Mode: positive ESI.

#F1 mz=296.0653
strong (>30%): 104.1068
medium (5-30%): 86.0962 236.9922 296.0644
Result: Best structure, with high confidence: Glycero-3-phosphocholine, C[N+](C)(C)CCOP(=O)([O-])OCC(O)CO (C8H20NO6P, [M+K]+). Class: Glycerophospholipids. Retention 53 s.
Possible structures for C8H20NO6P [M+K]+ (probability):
- 0.95 Glycero-3-phosphocholine, C[N+](C)(C)CCOP(=O)([O-])OCC(O)CO
- 0.05 other

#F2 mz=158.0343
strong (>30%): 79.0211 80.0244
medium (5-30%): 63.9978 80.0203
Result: Unassigned. Retention 63 s.

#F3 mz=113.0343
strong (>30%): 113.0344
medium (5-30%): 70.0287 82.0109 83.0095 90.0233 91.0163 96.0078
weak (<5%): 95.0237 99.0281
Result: Ion C4H5N2O2+, likely [M+H]+ of C4H4N2O2; structure open. Retention 76 s.
Possible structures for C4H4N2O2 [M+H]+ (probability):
- 0.26 Uracil, O=c1cc[nH]c(=O)[nH]1
- 0.09 4-iminooxazin-3-one, N=c1cco[nH]c1=O
- 0.65 other

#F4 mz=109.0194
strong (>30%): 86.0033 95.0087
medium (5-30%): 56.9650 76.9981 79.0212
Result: Unknown. Retention 77 s.

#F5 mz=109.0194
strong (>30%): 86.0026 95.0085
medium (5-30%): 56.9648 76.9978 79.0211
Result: Unknown. Retention 86 s.

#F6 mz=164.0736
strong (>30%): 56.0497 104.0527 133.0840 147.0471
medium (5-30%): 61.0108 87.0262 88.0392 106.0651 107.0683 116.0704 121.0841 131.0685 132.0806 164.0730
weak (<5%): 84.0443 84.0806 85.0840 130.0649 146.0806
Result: The ion is C6H14NO2S+. Class: Carboxylic acids and derivatives. Retention 117 s.

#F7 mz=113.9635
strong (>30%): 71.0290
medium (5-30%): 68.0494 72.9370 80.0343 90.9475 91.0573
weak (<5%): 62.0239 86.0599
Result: No confident match or formula. Retention 123 s.

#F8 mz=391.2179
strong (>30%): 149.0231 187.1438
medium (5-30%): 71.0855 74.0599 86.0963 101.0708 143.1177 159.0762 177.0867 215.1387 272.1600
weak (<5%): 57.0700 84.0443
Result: Ion C16H31N4O7+, likely [M+H]+ of C16H30N4O7; structure open. Retention 148 s.

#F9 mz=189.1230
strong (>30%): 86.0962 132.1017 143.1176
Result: Ion C8H17N2O3+, likely [M+H]+ of C8H16N2O3; structure open. Class: Carboxylic acids and derivatives. Retention 158 s.
Possible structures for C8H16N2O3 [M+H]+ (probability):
- 0.16 Gly-Ile, CCC(C)C(NC(=O)CN)C(=O)O
- 0.12 Gly-Leu, CC(C)CC(NC(=O)CN)C(=O)O
- 0.72 other

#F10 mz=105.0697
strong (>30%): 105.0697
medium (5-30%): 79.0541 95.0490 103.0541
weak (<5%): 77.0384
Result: The ion is C8H9+. Retention 165 s.

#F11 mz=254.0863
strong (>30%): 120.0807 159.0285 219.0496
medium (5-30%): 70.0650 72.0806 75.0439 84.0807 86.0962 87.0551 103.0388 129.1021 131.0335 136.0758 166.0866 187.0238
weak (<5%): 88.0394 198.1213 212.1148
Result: Ion C8H16NO8+, likely [M+NH4]+ of C8H12O8; structure open. Retention 166 s.
Possible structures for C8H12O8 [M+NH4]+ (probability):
- 0.13 COC(=O)C(O)C(O)(C(=O)OC)C(=O)OC (in silico)
- 0.09 COC(=O)C(O)C(O)(CC(=O)O)C(=O)OC
- 0.78 other

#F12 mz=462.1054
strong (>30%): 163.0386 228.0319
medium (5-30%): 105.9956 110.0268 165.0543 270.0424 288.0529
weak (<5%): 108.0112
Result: The ion is C18H24NO11S+. Retention 185 s.

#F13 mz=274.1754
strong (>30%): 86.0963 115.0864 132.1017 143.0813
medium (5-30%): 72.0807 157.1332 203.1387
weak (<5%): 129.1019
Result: Ion C12H24N3O4+, likely [M+H]+ of C12H23N3O4; structure open. Retention 187 s.
Possible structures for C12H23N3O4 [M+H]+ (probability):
- 0.19 Ala-Ala-Leu, CC(C)CC(NC(=O)C(C)NC(=O)C(C)N)C(=O)O
- 0.14 Ala-Ala-Ile, CCC(C)C(NC(=O)C(C)NC(=O)C(C)N)C(=O)O
- 0.67 other

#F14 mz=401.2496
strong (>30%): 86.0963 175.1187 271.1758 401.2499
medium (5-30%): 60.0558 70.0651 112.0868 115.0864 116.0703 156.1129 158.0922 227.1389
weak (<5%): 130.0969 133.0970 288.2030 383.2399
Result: Ion C17H33N6O5+, likely [M+H]+ of C17H32N6O5; structure open. Class: Polypeptides. Retention 191 s.

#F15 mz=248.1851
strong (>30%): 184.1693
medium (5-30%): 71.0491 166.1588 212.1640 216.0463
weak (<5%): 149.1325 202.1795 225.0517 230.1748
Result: Ion C12H26NO4+, likely [M+H]+ of C12H25NO4; structure open. Retention 202 s.

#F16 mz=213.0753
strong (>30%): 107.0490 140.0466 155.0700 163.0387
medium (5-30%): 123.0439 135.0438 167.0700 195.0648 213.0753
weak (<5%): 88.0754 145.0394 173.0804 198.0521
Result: The ion is C10H13O5+. Class: Organooxygen compounds. Retention 203 s.

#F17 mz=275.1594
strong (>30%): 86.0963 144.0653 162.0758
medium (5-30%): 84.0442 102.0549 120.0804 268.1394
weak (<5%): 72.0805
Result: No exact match. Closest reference: Leu-Glu, CC(C)CC(N)C(=O)NC(CCC(=O)O)C(=O)O ([M+H]+ 261.1445), shifted by +14.0157 (+CH2). Ion C12H23N2O5+, neutral C12H22N2O5. Suggests one more CH2 (methylated form or homolog). Treat the relationship as a lead only. Retention 206 s.

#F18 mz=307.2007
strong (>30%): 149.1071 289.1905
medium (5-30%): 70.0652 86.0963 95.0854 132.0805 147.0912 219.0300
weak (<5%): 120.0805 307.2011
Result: Ion C17H27N2O3+, likely [M+H]+ of C17H26N2O3; structure open. Class: Pyridines and derivatives. Retention 207 s.
Possible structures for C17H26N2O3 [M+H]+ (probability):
- 0.07 CC(O)C(O)CCCCC(=O)N1CCCC1c1cccnc1 (in silico)
- 0.03 O=C(CCCCCC(O)CO)N1CCCC1c1cccnc1 (in silico)
- 0.90 other

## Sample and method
Organism or sample type: Nicotiana benthamiana
Instrument: Q Exactive
Preparation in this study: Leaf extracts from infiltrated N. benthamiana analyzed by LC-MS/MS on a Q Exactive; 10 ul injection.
Treatment: cinnamic acid-d6 injection
Material: leaf
Genotype: expressing PmSPS1 and PmSPS2
Project: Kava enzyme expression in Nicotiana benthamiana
